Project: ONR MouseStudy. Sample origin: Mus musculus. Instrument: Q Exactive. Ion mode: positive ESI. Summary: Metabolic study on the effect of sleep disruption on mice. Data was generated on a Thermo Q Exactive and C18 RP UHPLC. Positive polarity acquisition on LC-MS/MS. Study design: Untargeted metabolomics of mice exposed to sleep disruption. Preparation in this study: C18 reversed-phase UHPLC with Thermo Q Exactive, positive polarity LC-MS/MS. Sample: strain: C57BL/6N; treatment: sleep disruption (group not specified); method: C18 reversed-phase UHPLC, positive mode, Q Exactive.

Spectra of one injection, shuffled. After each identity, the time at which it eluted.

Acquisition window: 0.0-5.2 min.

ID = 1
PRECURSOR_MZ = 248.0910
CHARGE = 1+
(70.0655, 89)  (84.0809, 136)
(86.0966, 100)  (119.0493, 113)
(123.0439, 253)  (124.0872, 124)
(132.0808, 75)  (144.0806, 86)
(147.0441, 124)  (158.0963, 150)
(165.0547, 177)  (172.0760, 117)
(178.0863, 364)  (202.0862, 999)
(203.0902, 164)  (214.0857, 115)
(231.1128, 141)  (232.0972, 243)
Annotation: Ion C13H14NO4+, likely [M+H]+ of C13H13NO4; structure open. Estimated probability 0.90. Retention time: 1.1 min.
Structure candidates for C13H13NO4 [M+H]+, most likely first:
2-(but-2-ynoylamino)-3-(4-hydroxyphenyl)propanoic acid, CC#CC(=O)NC(Cc1ccc(O)cc1)C(=O)O 0.38
not listed 0.62
Annotated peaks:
m/z 70.0655 C4H8N+
m/z 84.0809 C5H10N+
m/z 119.0493 C8H7O+
m/z 123.0439 C7H7O2+
m/z 132.0808 C9H10N+
m/z 144.0806 C10H10N+
m/z 147.0441 C9H7O2+
m/z 158.0963 C11H12N+ (C2H2O4 lost)
m/z 165.0547 C9H9O3+ (C4H5NO lost)
m/z 172.0760 C11H10NO+ (C2H4O3 lost)
m/z 178.0863 C10H12NO2+ (C3H2O2 lost)
m/z 202.0862 C12H12NO2+ (CH2O2 lost)

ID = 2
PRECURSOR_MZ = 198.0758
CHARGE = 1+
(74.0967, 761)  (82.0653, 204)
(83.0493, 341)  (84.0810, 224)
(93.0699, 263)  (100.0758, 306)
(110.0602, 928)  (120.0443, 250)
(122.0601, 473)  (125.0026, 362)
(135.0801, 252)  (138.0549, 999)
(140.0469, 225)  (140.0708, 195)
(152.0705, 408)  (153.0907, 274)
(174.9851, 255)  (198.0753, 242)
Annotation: Composition C9H12NO4+; not identified further. Estimated probability 1.00. Retention time: 1.2 min.
Annotated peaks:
m/z 82.0653 C5H8N+
m/z 83.0493 C5H7O+
m/z 84.0810 C5H10N+
m/z 93.0699 C7H9+
m/z 100.0758 C5H10NO+ (C4H2O3 lost)
m/z 110.0602 C6H8NO+ (C3H4O3 lost)
m/z 120.0443 C7H6NO+ (C2H6O3 lost)
m/z 122.0601 C7H8NO+ (C2H4O3 lost)
m/z 138.0549 C7H8NO2+ (C2H4O2 lost)
m/z 140.0469 C7H8O3+•
m/z 140.0708 C7H10NO2+ (C2H2O2 lost)
m/z 152.0705 C8H10NO2+ (CH2O2 lost)
m/z 198.0753 precursor

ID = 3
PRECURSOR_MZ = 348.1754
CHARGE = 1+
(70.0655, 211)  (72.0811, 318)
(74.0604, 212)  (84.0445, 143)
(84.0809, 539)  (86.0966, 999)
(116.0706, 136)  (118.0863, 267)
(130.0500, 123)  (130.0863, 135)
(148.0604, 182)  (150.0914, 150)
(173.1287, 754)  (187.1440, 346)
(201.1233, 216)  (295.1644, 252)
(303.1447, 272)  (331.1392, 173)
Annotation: Ion C14H26N3O7+, likely [M+H]+ of C14H25N3O7; structure open. Estimated probability 0.97. Retention time: 0.5 min.
Structure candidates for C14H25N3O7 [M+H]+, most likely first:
Leu-Ser-Glu, CC(C)CC(N)C(=O)NC(CO)C(=O)NC(CCC(=O)O)C(=O)O 0.14
not listed 0.86
Annotated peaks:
m/z 70.0655 C4H8N+
m/z 72.0811 C4H10N+
m/z 74.0604 C3H8NO+
m/z 84.0445 C4H6NO+
m/z 84.0809 C5H10N+
m/z 86.0966 C5H12N+
m/z 116.0706 C5H10NO2+
m/z 118.0863 C5H12NO2+
m/z 130.0500 C5H8NO3+
m/z 130.0863 C6H12NO2+
m/z 148.0604 C5H10NO4+
m/z 150.0914 C9H12NO+
m/z 173.1287 C8H17N2O2+
m/z 187.1440 C9H19N2O2+
m/z 201.1233 C9H17N2O3+

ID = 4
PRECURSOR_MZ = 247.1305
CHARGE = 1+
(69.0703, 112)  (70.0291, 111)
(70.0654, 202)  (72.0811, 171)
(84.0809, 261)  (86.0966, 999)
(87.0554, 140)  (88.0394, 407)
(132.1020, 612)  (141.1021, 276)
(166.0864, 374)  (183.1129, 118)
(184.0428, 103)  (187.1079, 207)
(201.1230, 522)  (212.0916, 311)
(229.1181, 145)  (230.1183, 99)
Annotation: Formula C10H18N2O5, ion [M+H]+. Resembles aspartylleucine (CC(C)CC(NC(=O)C(N)CC(=O)O)C(=O)O) but not peak for peak; possibly an isomer. Retention time: 0.6 min.
Annotated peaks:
m/z 69.0703 C5H9+
m/z 70.0291 C3H4NO+
m/z 70.0654 C4H8N+
m/z 72.0811 C4H10N+
m/z 84.0809 C5H10N+
m/z 86.0966 C5H12N+
m/z 87.0554 C3H7N2O+
m/z 88.0394 C3H6NO2+
m/z 132.1020 C6H14NO2+
m/z 141.1021 C7H13N2O+
m/z 166.0864 C9H12NO2+ (CH7NO3 lost)
m/z 183.1129 C9H15N2O2+ (CH2O2 + H2O lost)
m/z 187.1079 C8H15N2O3+ (C2H4O2 lost)
m/z 201.1230 C9H17N2O3+ (CH2O2 lost)
m/z 212.0916 C10H14NO4+ (H2O + NH3 lost)
m/z 229.1181 C10H17N2O4+ (H2O lost)

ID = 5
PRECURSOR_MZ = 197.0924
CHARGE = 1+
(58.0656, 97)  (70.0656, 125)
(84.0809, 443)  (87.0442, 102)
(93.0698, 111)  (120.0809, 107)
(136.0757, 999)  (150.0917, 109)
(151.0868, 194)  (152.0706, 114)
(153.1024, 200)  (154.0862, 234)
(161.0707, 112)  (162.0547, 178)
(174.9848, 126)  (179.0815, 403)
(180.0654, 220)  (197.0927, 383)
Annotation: Ion C9H13N2O3+, likely [M+H]+ of C9H12N2O3; structure open. Estimated probability 0.85. Retention time: 0.9 min.
Annotated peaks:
m/z 58.0656 C3H8N+
m/z 70.0656 C4H8N+
m/z 84.0809 C5H10N+
m/z 87.0442 C4H7O2+
m/z 93.0698 C7H9+
m/z 120.0809 C8H10N+ (CH3NO3 lost)
m/z 136.0757 C8H10NO+ (CH3NO2 lost)
m/z 151.0868 C8H11N2O+ (CH2O2 lost)
m/z 152.0706 C8H10NO2+ (CH3NO lost)
m/z 153.1024 C8H13N2O+ (CO2 lost)
m/z 154.0862 C8H12NO2+ (HNCO lost)
m/z 161.0707 C9H9N2O+ (2 H2O lost)
m/z 162.0547 C9H8NO2+ (H2O + NH3 lost)
m/z 179.0815 C9H11N2O2+ (H2O lost)
m/z 180.0654 C9H10NO3+ (NH3 lost)
m/z 197.0927 precursor

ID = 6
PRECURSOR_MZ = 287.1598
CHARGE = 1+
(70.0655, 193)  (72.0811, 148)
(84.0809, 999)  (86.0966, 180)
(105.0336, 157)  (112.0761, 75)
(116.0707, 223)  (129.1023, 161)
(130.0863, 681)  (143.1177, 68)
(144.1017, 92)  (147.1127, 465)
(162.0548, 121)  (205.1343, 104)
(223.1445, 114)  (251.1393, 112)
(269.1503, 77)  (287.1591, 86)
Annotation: Ion C13H23N2O5+, likely [M+H]+ of C13H22N2O5; structure open. Estimated probability 0.75. Retention time: 0.8 min.
Annotated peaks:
m/z 70.0655 C4H8N+
m/z 72.0811 C4H10N+
m/z 84.0809 C5H10N+
m/z 86.0966 C5H12N+
m/z 105.0336 C7H5O+
m/z 112.0761 C6H10NO+
m/z 116.0707 C5H10NO2+
m/z 129.1023 C6H13N2O+
m/z 130.0863 C6H12NO2+
m/z 143.1177 C7H15N2O+
m/z 144.1017 C7H14NO2+
m/z 205.1343 C12H17N2O+ (CH6O4 lost)
m/z 223.1445 C12H19N2O2+ (CH2O2 + H2O lost)
m/z 251.1393 C13H19N2O3+ (2 H2O lost)
m/z 269.1503 C13H21N2O4+ (H2O lost)
m/z 287.1591 precursor

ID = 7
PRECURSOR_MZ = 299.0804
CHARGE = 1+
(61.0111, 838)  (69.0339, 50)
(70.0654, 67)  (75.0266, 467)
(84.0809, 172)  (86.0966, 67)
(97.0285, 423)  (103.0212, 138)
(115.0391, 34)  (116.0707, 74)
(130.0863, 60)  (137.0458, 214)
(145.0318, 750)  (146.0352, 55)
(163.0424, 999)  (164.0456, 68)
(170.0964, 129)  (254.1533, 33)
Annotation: Level 2: 5'-Methylthioinosine | C11H14N4O4S | [M+H]+ | CSCC1OC(n2cnc3c(=O)nc[nH]c32)C(O)C1O. Compound class: Nucleosides, nucleotides, and analogues > 5-deoxyribonucleosides. Retention time: 1.2 min.
Annotated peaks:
m/z 61.0111 C2H5S+
m/z 69.0339 C4H5O+
m/z 75.0266 C3H7S+
m/z 97.0285 C5H5O2+
m/z 103.0212 C4H7OS+
m/z 115.0391 C5H7O3+
m/z 137.0458 C5H5N4O+ (piece *n1cnc2c(=O)nc[nH]c21)
m/z 145.0318 C6H9O2S+
m/z 163.0424 C6H11O3S+ (piece *C1OC(CSC)C(O)C1O)

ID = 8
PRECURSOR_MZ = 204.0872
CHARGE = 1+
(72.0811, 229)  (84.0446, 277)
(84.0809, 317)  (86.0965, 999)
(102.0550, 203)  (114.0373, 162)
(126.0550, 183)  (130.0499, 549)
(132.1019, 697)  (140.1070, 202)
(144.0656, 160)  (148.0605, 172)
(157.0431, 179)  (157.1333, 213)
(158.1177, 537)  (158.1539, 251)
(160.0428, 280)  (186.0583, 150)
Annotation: Ion C8H14NO5+, likely [M+H]+ of C8H13NO5; structure open. Likely class: Carboxylic acids and derivatives. Estimated probability 0.92. Retention time: 0.5 min.
Annotated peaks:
m/z 72.0811 C4H10N+
m/z 84.0446 C4H6NO+
m/z 84.0809 C5H10N+
m/z 86.0965 C5H12N+
m/z 102.0550 C4H8NO2+
m/z 126.0550 C6H8NO2+ (C2H6O3 lost)
m/z 130.0499 C5H8NO3+ (C3H6O2 lost)
m/z 132.1019 C6H14NO2+ (C2O3 lost)
m/z 144.0656 C6H10NO3+ (C2H4O2 lost)
m/z 148.0605 C5H10NO4+ (C3H4O lost)

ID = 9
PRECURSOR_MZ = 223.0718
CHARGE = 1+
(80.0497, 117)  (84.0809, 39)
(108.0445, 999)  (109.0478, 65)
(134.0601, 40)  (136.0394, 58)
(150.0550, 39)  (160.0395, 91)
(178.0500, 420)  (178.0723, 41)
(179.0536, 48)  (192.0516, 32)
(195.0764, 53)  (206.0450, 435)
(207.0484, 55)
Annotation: Ion C10H11N2O4+, likely [M+H]+ of C10H10N2O4; structure open. Estimated probability 0.72. Retention time: 0.4 min.
Annotated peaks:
m/z 80.0497 C5H6N+
m/z 108.0445 C6H6NO+
m/z 136.0394 C7H6NO2+ (C3H5NO2 lost)
m/z 160.0395 C9H6NO2+ (CH5NO2 lost)
m/z 178.0500 C9H8NO3+ (CH3NO lost)
m/z 195.0764 C9H11N2O3+ (CO lost)
m/z 206.0450 C10H8NO4+ (NH3 lost)

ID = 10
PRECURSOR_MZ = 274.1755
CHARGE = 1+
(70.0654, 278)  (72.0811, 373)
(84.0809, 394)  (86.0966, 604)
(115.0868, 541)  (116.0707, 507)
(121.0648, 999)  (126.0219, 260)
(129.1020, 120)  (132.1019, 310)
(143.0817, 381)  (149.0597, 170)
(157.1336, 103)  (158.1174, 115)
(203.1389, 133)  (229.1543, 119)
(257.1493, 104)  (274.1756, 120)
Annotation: Ion C12H24N3O4+, likely [M+H]+ of C12H23N3O4; structure open. Estimated probability 0.98. Retention time: 1.0 min.
Annotated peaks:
m/z 70.0654 C4H8N+
m/z 72.0811 C4H10N+
m/z 84.0809 C5H10N+
m/z 86.0966 C5H12N+
m/z 115.0868 C5H11N2O+
m/z 116.0707 C5H10NO2+
m/z 121.0648 C8H9O+
m/z 129.1020 C6H13N2O+
m/z 132.1019 C6H14NO2+
m/z 143.0817 C6H11N2O2+
m/z 149.0597 C9H9O2+
m/z 157.1336 C8H17N2O+
m/z 158.1174 C8H16NO2+
m/z 203.1389 C9H19N2O3+ (C3H5NO lost)
m/z 229.1543 C11H21N2O3+ (CH3NO lost)
m/z 257.1493 C12H21N2O4+ (NH3 lost)
m/z 274.1756 precursor

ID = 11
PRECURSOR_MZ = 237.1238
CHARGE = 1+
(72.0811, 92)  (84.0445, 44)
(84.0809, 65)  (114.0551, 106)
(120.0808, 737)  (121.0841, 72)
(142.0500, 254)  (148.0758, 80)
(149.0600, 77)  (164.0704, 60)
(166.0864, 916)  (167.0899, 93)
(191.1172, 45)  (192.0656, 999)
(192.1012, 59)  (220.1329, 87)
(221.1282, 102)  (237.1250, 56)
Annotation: Composition C12H17N2O3+; not identified further. Likely class: Carboxylic acids and derivatives. Estimated probability 1.00. Retention time: 1.0 min.
Structure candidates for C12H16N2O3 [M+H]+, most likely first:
Ala-phe, CC(N)C(=O)NC(Cc1ccccc1)C(=O)O 0.29
2-(ethylcarbamoylamino)-3-phenylpropanoic acid, CCNC(=O)NC(Cc1ccccc1)C(=O)O 0.08
beta-Ala-Phe, NCCC(=O)NC(Cc1ccccc1)C(=O)O 0.03
not listed 0.60
Annotated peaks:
m/z 72.0811 C4H10N+
m/z 84.0445 C4H6NO+
m/z 84.0809 C5H10N+
m/z 114.0551 C5H8NO2+
m/z 120.0808 C8H10N+
m/z 142.0500 C6H8NO3+ (C6H9N lost)
m/z 148.0758 C9H10NO+ (C3H7NO2 lost)
m/z 149.0600 C9H9O2+ (C3H8N2O lost)
m/z 164.0704 C9H10NO2+ (C3H7NO lost)
m/z 166.0864 C9H12NO2+ (C3H5NO lost)
m/z 191.1172 C11H15N2O+ (CH2O2 lost)
m/z 192.0656 C10H10NO3+ (C2H7N lost)
m/z 192.1012 C11H14NO2+ (CH3NO lost)
m/z 237.1250 precursor

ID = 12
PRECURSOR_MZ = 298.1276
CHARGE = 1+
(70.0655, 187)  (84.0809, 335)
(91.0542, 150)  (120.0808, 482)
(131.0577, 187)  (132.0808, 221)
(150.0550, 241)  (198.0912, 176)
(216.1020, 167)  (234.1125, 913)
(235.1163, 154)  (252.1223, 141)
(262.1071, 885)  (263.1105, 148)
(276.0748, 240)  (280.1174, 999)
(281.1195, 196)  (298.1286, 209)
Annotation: Ion C14H20NO6+, likely [M+H]+ of C14H19NO6; structure open. Likely class: Carboxylic acids and derivatives. Estimated probability 0.97. Retention time: 0.5 min.
Structure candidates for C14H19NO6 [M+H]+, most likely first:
O=C(O)C(Cc1ccccc1)NCC(=O)C(O)C(O)CO 0.09
O=C(O)C(Cc1ccccc1)NCC1(O)OCC(O)C1O 0.06
not listed 0.85
Annotated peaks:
m/z 70.0655 C4H8N+
m/z 84.0809 C5H10N+
m/z 91.0542 C7H7+
m/z 120.0808 C8H10N+
m/z 132.0808 C9H10N+
m/z 150.0550 C8H8NO2+
m/z 198.0912 C13H12NO+
m/z 216.1020 C13H14NO2+ (CH6O4 lost)
m/z 234.1125 C13H16NO3+ (CH2O2 + H2O lost)
m/z 252.1223 C13H18NO4+ (CH2O2 lost)
m/z 262.1071 C14H16NO4+ (2 H2O lost)
m/z 280.1174 C14H18NO5+ (H2O lost)
m/z 298.1286 precursor

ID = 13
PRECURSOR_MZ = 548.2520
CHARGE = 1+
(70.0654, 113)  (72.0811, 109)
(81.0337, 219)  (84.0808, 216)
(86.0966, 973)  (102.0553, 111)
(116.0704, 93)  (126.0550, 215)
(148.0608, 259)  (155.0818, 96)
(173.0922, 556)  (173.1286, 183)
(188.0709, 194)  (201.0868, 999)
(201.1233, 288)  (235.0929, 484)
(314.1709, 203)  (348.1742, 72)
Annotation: Ion C22H38N5O11+, likely [M+H]+ of C22H37N5O11; structure open. Likely class: Polypeptides. Estimated probability 0.96. Retention time: 1.0 min.
Annotated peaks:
m/z 70.0654 C4H8N+
m/z 72.0811 C4H10N+
m/z 81.0337 C5H5O+
m/z 84.0808 C5H10N+
m/z 86.0966 C5H12N+
m/z 102.0553 C4H8NO2+
m/z 116.0704 C5H10NO2+
m/z 126.0550 C6H8NO2+
m/z 155.0818 C7H11N2O2+
m/z 173.0922 C7H13N2O3+
m/z 173.1286 C8H17N2O2+
m/z 188.0709 C11H10NO2+
m/z 201.0868 C8H13N2O4+
m/z 201.1233 C9H17N2O3+
m/z 235.0929 C8H15N2O6+
m/z 314.1709 C14H24N3O5+

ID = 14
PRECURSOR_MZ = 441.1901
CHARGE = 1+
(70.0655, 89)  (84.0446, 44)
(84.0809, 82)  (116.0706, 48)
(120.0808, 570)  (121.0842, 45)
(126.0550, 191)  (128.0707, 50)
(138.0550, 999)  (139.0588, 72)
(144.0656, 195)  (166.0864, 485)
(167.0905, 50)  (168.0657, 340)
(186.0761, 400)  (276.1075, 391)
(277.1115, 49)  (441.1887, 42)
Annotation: Ion C20H29N2O9+, likely [M+H]+ of C20H28N2O9; structure open. Estimated probability 0.98. Retention time: 0.5 min.
Annotated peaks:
m/z 70.0655 C4H8N+
m/z 84.0446 C4H6NO+
m/z 84.0809 C5H10N+
m/z 116.0706 C5H10NO2+
m/z 120.0808 C8H10N+
m/z 126.0550 C6H8NO2+
m/z 128.0707 C6H10NO2+
m/z 138.0550 C7H8NO2+
m/z 144.0656 C6H10NO3+
m/z 166.0864 C9H12NO2+
m/z 168.0657 C8H10NO3+
m/z 186.0761 C8H12NO4+
m/z 276.1075 C11H18NO7+
m/z 441.1887 precursor

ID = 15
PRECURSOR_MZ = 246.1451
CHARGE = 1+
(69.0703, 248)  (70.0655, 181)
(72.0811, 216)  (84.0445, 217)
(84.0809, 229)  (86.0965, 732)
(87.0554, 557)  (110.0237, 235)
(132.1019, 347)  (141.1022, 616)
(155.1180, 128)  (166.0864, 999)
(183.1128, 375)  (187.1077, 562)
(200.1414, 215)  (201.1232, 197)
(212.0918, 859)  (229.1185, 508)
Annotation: Ion C10H20N3O4+, likely [M+H]+ of C10H19N3O4; structure open. Likely class: Carboxylic acids and derivatives. Estimated probability 0.96. Retention time: 0.6 min.
Structure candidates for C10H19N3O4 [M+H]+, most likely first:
Asparaginyl-Isoleucine, CCC(C)C(NC(=O)C(N)CC(N)=O)C(=O)O 0.18
Asn-Leu, CC(C)CC(NC(=O)C(N)CC(N)=O)C(=O)O 0.04
not listed 0.78
Annotated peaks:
m/z 69.0703 C5H9+
m/z 70.0655 C4H8N+
m/z 72.0811 C4H10N+
m/z 84.0445 C4H6NO+
m/z 84.0809 C5H10N+
m/z 86.0965 C5H12N+
m/z 87.0554 C3H7N2O+
m/z 110.0237 C5H4NO2+
m/z 132.1019 C6H14NO2+
m/z 141.1022 C7H13N2O+
m/z 155.1180 C8H15N2O+ (C2H5NO3 lost)
m/z 166.0864 C9H12NO2+ (CH8N2O2 lost)
m/z 183.1128 C9H15N2O2+ (CH5NO2 lost)
m/z 187.1077 C8H15N2O3+ (C2H5NO lost)
m/z 201.1232 C9H17N2O3+ (CH3NO lost)
m/z 229.1185 C10H17N2O4+ (NH3 lost)

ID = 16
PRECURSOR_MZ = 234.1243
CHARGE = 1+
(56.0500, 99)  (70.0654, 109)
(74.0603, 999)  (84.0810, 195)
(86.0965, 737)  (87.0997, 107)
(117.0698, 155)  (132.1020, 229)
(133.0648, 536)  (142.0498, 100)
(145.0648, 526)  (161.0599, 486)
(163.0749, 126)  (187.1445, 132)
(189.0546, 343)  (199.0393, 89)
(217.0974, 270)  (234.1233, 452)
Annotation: Composition C12H16N3O2+; not identified further. Estimated probability 0.98. Retention time: 0.7 min.
Annotated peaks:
m/z 56.0500 C3H6N+
m/z 70.0654 C4H8N+
m/z 74.0603 C3H8NO+
m/z 84.0810 C5H10N+
m/z 86.0965 C5H12N+
m/z 117.0698 C9H9+
m/z 133.0648 C9H9O+
m/z 145.0648 C10H9O+ (C2H7N3O lost)
m/z 161.0599 C10H9O2+ (C2H7N3 lost)
m/z 163.0749 C10H11O2+ (C2H5N3 lost)
m/z 217.0974 C12H13N2O2+ (NH3 lost)
m/z 234.1233 precursor

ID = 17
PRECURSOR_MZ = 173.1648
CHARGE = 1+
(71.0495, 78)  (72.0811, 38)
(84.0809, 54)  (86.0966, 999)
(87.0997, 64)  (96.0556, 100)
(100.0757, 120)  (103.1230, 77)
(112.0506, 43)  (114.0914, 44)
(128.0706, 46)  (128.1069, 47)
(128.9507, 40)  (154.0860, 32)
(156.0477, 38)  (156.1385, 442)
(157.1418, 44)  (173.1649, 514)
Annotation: Ion C9H21N2O+, likely [M+H]+ of C9H20N2O; structure open. Likely class: Carboximidic acids and derivatives. Estimated probability 0.95. Retention time: 0.5 min.
Structure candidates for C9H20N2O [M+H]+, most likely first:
N-(5-aminopentyl)butanamide, CCCC(=O)NCCCCCN (in silico) 0.11
N-(5-aminopentyl)-2-methylpropanamide, CC(C)C(=O)NCCCCCN 0.05
not listed 0.84
Annotated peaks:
m/z 71.0495 C4H7O+
m/z 84.0809 C5H10N+ (C4H11NO lost)
m/z 86.0966 C5H12N+ (C4H9NO lost)
m/z 100.0757 C5H10NO+ (C4H11N lost)
m/z 103.1230 C5H15N2+ (C4H6O lost)
m/z 114.0914 C6H12NO+ (C3H9N lost)
m/z 128.1069 C7H14NO+ (C2H7N lost)
m/z 156.1385 C9H18NO+ (NH3 lost)
m/z 173.1649 precursor

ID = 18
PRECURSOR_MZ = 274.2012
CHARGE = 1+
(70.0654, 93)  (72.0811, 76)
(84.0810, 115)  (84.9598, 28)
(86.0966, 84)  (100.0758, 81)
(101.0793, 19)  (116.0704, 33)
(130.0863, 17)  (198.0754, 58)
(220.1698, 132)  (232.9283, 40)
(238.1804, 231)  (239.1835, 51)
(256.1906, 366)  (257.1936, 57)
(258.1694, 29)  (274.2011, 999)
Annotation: Ion C14H28NO4+, likely [M+H]+ of C14H27NO4; structure open. Estimated probability 0.85. Retention time: 1.2 min.
Annotated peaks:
m/z 70.0654 C4H8N+
m/z 72.0811 C4H10N+
m/z 84.0810 C5H10N+
m/z 86.0966 C5H12N+
m/z 100.0758 C5H10NO+
m/z 116.0704 C5H10NO2+
m/z 130.0863 C6H12NO2+
m/z 220.1698 C14H22NO+ (3 H2O lost)
m/z 238.1804 C14H24NO2+ (2 H2O lost)
m/z 256.1906 C14H26NO3+ (H2O lost)
m/z 258.1694 C13H24NO4+ (CH4 lost)
m/z 274.2011 precursor

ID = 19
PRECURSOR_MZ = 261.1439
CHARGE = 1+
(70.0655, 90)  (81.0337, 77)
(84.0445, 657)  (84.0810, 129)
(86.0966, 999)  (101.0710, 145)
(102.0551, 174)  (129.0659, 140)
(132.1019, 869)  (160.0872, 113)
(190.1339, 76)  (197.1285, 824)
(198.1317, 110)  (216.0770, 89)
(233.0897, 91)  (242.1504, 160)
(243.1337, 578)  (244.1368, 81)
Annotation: Ion C11H21N2O5+, likely [M+H]+ of C11H20N2O5; structure open. Estimated probability 0.96. Retention time: 0.7 min.
Structure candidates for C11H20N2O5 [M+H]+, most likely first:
glutamylisoleucine, CCC(C)C(NC(=O)C(N)CCC(=O)O)C(=O)O 0.43
Glu-Leu, CC(C)CC(NC(=O)C(N)CCC(=O)O)C(=O)O 0.03
gamma-Glu-Ile, CCC(C)C(NC(=O)CCC(N)C(=O)O)C(=O)O 0.03
not listed 0.51
Annotated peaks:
m/z 70.0655 C4H8N+
m/z 81.0337 C5H5O+
m/z 84.0445 C4H6NO+
m/z 84.0810 C5H10N+
m/z 86.0966 C5H12N+
m/z 101.0710 C4H9N2O+
m/z 102.0551 C4H8NO2+
m/z 129.0659 C5H9N2O2+
m/z 132.1019 C6H14NO2+
m/z 197.1285 C10H17N2O2+ (CH2O2 + H2O lost)
m/z 243.1337 C11H19N2O4+ (H2O lost)

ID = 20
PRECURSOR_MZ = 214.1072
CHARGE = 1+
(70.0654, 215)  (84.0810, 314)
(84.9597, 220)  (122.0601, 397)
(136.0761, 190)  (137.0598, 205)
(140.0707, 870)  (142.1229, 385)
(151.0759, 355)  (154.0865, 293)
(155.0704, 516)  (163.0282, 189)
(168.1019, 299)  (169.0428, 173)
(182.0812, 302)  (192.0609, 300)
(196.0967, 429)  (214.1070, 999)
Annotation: Ion C10H16NO4+, likely [M+H]+ of C10H15NO4; structure open. Estimated probability 0.87. Retention time: 1.2 min.
Annotated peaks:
m/z 70.0654 C4H8N+
m/z 84.0810 C5H10N+
m/z 122.0601 C7H8NO+ (C3H8O3 lost)
m/z 136.0761 C8H10NO+ (C2H6O3 lost)
m/z 137.0598 C8H9O2+ (C2H7NO2 lost)
m/z 140.0707 C7H10NO2+ (C3H6O2 lost)
m/z 142.1229 C8H16NO+ (C2O3 lost)
m/z 151.0759 C9H11O2+ (CH5NO2 lost)
m/z 154.0865 C8H12NO2+ (C2H4O2 lost)
m/z 155.0704 C8H11O3+ (C2H5NO lost)
m/z 168.1019 C9H14NO2+ (CH2O2 lost)
m/z 182.0812 C9H12NO3+ (CH4O lost)
m/z 196.0967 C10H14NO3+ (H2O lost)
m/z 214.1070 precursor

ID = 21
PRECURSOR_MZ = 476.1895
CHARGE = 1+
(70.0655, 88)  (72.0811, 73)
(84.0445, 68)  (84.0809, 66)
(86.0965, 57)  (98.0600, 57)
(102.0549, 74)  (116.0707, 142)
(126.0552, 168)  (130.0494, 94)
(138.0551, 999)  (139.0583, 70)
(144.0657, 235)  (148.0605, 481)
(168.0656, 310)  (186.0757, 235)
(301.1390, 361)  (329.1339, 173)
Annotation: [M+H]+ of C19H29N3O11. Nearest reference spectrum (anNAM)-Ae, CC(=O)NC1C2OCC(O2)C(O)C1OC(C)C(=O)NC(C)C(=O)NC(CCC(=O)O)C(=O)O; the fit is partial, so an isomer is as likely. Compound class: Carboxylic acids and derivatives. Retention time: 1.1 min.
Annotated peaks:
m/z 84.0809 C5H10N+
m/z 98.0600 C5H8NO+
m/z 102.0549 C4H8NO2+
m/z 116.0707 C5H10NO2+
m/z 126.0552 C6H8NO2+
m/z 130.0494 C5H8NO3+
m/z 138.0551 C7H8NO2+
m/z 144.0657 C6H10NO3+
m/z 148.0605 C5H10NO4+
m/z 168.0656 C8H10NO3+
m/z 186.0757 C8H12NO4+
m/z 301.1390 C13H21N2O6+
m/z 329.1339 C14H21N2O7+

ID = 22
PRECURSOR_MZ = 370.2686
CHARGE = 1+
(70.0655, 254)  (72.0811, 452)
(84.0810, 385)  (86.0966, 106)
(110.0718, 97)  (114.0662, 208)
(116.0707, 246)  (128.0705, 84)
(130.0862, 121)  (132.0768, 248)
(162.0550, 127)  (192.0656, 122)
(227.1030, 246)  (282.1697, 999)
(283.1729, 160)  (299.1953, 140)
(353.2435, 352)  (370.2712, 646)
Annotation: Ion C19H36N3O4+, likely [M+H]+ of C19H35N3O4; structure open. Estimated probability 0.82. Retention time: 0.6 min.
Annotated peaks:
m/z 70.0655 C4H8N+
m/z 72.0811 C4H10N+
m/z 84.0810 C5H10N+
m/z 86.0966 C5H12N+
m/z 110.0718 C5H8N3+
m/z 114.0662 C4H8N3O+
m/z 116.0707 C5H10NO2+
m/z 128.0705 C6H10NO2+
m/z 130.0862 C6H12NO2+
m/z 132.0768 C4H10N3O2+
m/z 162.0550 C9H8NO2+
m/z 192.0656 C10H10NO3+
m/z 227.1030 C10H15N2O4+
m/z 282.1697 C15H24NO4+ (C4H12N2 lost)
m/z 299.1953 C15H27N2O4+ (C4H9N lost)
m/z 353.2435 C19H33N2O4+ (NH3 lost)
m/z 370.2712 precursor

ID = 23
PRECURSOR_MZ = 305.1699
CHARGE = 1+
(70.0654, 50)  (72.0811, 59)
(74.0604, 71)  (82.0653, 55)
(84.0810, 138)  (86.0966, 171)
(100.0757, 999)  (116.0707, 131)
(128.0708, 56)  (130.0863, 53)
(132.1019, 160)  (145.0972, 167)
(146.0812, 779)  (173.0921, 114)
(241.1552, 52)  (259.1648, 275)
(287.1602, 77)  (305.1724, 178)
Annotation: Ion C13H25N2O6+, likely [M+H]+ of C13H24N2O6; structure open. Likely class: Carboxylic acids and derivatives. Estimated probability 0.99. Retention time: 1.0 min.
Structure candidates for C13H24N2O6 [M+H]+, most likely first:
CCC(C)C(NC(=O)C(NC(C)C(=O)O)C(C)O)C(=O)O (in silico) 0.05
CCC(C)C(NC(=O)C(C)NC(C(=O)O)C(C)O)C(=O)O (in silico) 0.05
not listed 0.90
Annotated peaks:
m/z 70.0654 C4H8N+
m/z 72.0811 C4H10N+
m/z 74.0604 C3H8NO+
m/z 82.0653 C5H8N+
m/z 84.0810 C5H10N+
m/z 86.0966 C5H12N+
m/z 100.0757 C5H10NO+
m/z 116.0707 C5H10NO2+
m/z 128.0708 C6H10NO2+
m/z 130.0863 C6H12NO2+
m/z 132.1019 C6H14NO2+
m/z 146.0812 C6H12NO3+
m/z 173.0921 C7H13N2O3+
m/z 241.1552 C12H21N2O3+ (CH2O2 + H2O lost)
m/z 259.1648 C12H23N2O4+ (CH2O2 lost)
m/z 287.1602 C13H23N2O5+ (H2O lost)
m/z 305.1724 precursor

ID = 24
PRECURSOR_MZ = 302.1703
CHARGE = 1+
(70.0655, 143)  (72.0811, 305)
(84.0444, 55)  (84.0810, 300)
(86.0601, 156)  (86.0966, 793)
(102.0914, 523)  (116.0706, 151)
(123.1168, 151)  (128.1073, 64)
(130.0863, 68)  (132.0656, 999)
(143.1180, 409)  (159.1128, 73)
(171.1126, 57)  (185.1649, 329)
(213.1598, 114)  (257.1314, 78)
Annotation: Ion C13H24N3O5+, likely [M+H]+ of C13H23N3O5; structure open. Likely class: Carboxylic acids and derivatives. Estimated probability 0.95. Retention time: 0.7 min.
Structure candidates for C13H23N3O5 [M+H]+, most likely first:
CCC(C)C(NC(=O)CN)C(=O)N1CC(O)CC1C(=O)O (in silico) 0.15
CC(C)CC(NC(=O)CN)C(=O)N1CC(O)CC1C(=O)O 0.13
not listed 0.72
Annotated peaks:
m/z 70.0655 C4H8N+
m/z 72.0811 C4H10N+
m/z 84.0444 C4H6NO+
m/z 84.0810 C5H10N+
m/z 86.0601 C4H8NO+
m/z 86.0966 C5H12N+
m/z 102.0914 C5H12NO+
m/z 116.0706 C5H10NO2+
m/z 123.1168 C9H15+
m/z 128.1073 C7H14NO+
m/z 130.0863 C6H12NO2+
m/z 132.0656 C5H10NO3+
m/z 143.1180 C7H15N2O+
m/z 159.1128 C7H15N2O2+
m/z 171.1126 C8H15N2O2+
m/z 185.1649 C10H21N2O+
m/z 213.1598 C11H21N2O2+ (C2H3NO3 lost)

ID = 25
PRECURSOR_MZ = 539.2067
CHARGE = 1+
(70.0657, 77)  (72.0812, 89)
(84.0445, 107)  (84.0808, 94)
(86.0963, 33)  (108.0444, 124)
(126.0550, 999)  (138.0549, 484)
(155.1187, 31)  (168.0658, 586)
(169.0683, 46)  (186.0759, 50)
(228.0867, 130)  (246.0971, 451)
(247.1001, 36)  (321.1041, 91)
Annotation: Formula C21H34N2O14, ion [M+H]+. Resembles (DAG)(NAM)-None (CC(=O)NC1C(OC2C(CO)OC(O)C(NC(C)=O)C2OC(C)C(=O)O)OC(COC(C)=O)C(O)C1O) but not peak for peak; possibly an isomer. Retention time: 0.8 min.
Annotated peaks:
m/z 84.0445 C4H6NO+
m/z 108.0444 C6H6NO+
m/z 126.0550 C6H8NO2+
m/z 138.0549 C7H8NO2+
m/z 168.0658 C8H10NO3+
m/z 228.0867 C10H14NO5+
m/z 246.0971 C10H16NO6+

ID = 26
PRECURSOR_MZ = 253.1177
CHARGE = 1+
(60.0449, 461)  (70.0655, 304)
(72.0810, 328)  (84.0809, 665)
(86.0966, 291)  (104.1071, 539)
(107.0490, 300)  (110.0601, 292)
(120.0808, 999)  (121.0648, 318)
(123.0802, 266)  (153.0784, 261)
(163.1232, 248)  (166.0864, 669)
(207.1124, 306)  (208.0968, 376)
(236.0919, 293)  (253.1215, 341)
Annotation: Composition C12H17N2O4+; not identified further. Likely class: Carboxylic acids and derivatives. Estimated probability 1.00. Retention time: 1.0 min.
Annotated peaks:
m/z 60.0449 C2H6NO+
m/z 70.0655 C4H8N+
m/z 72.0810 C4H10N+
m/z 84.0809 C5H10N+
m/z 86.0966 C5H12N+
m/z 107.0490 C7H7O+
m/z 110.0601 C6H8NO+
m/z 120.0808 C8H10N+
m/z 121.0648 C8H9O+
m/z 123.0802 C8H11O+
m/z 153.0784 C8H11NO2+•
m/z 163.1232 C10H15N2+ (C2H2O4 lost)
m/z 166.0864 C9H12NO2+ (C3H5NO2 lost)
m/z 207.1124 C11H15N2O2+ (CH2O2 lost)
m/z 208.0968 C11H14NO3+ (CH3NO lost)
m/z 236.0919 C12H14NO4+ (NH3 lost)
